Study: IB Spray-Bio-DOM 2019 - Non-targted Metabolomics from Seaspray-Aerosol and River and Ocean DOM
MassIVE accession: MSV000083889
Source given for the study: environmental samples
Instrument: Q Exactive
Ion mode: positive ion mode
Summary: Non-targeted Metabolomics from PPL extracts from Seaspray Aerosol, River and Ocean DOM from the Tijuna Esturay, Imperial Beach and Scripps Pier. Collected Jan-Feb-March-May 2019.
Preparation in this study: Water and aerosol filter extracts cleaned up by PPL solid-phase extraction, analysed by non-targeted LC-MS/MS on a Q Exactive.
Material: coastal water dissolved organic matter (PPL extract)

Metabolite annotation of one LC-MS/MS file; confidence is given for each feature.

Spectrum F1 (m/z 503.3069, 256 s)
strong (>30%): 89.060 [C4H9O2+ (*CCOCCO)] 133.086
medium (5-30%): 87.044 [C4H7O2+] 177.112 [C8H17O4+ (*CCOCCOCCOCCO)]
weak (<5%): 131.071 [C6H11O3+]
-> [M+H]+, C22H46O12, OCCOCCOCCOCCOCCOCCOCCOCCOCCOCCOCCO, undecaethylene glycol [level 2]. (Organic oxygen compounds > Organooxygen compounds)

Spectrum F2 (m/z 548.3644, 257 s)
strong (>30%): 89.060 [C4H9O2+] 133.086
medium (5-30%): 87.044 [C4H7O2+] 177.113 [C8H17O4+] 503.307 [C22H47O12+ loss of C2H7N] 548.365 [C24H54NO12+ precursor]
weak (<5%): 107.070 131.071 221.139 [C10H21O5+] 283.177
-> Likely formula C24H50O12 ([M+NH4]+, ion C24H54NO12+). Class: Organooxygen compounds.
Candidates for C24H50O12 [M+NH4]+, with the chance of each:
CCOCCOCCOCCOCCOCCOCCOCCOCCOCCOCCOCCO (in silico) 13%
none of these 87%

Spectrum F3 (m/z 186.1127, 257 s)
strong (>30%): 126.091 [C7H12NO+ loss of C2H4O2] 186.113 [C9H16NO3+ precursor]
medium (5-30%): 83.086 [C6H11+]
weak (<5%): 168.102
-> Composition C9H16NO3+; not identified further.

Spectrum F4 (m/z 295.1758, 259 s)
strong (>30%): 117.055 [C5H9O3+]
medium (5-30%): 87.044 [C4H7O2+] 103.039 [C4H7O3+] 163.097 [C7H15O4+] 223.118 [C9H19O6+ loss of C4H8O]
weak (<5%): 81.070 89.060 [C4H9O2+] 99.081 101.060 103.076 [C5H11O2+] 120.045 143.107 161.081 [C7H13O4+] 161.097 175.111 189.091 194.118 203.107 231.101 249.111 263.103 277.110
-> Likely formula C13H26O7 ([M+H]+, ion C13H27O7+). Class: Carboxylic acids and derivatives.

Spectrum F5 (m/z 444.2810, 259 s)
strong (>30%): 117.055 [C5H9O3+]
medium (5-30%): 89.060 [C4H9O2+] 133.086 161.081 [C7H13O4+] 177.112 [C8H17O4+] 399.223 [C17H35O10+ loss of C2H7N] 444.281 [C19H42NO10+ precursor]
weak (<5%): 87.044 249.134
-> Composition C19H42NO10+; not identified further. Class: Carboxylic acids and derivatives.
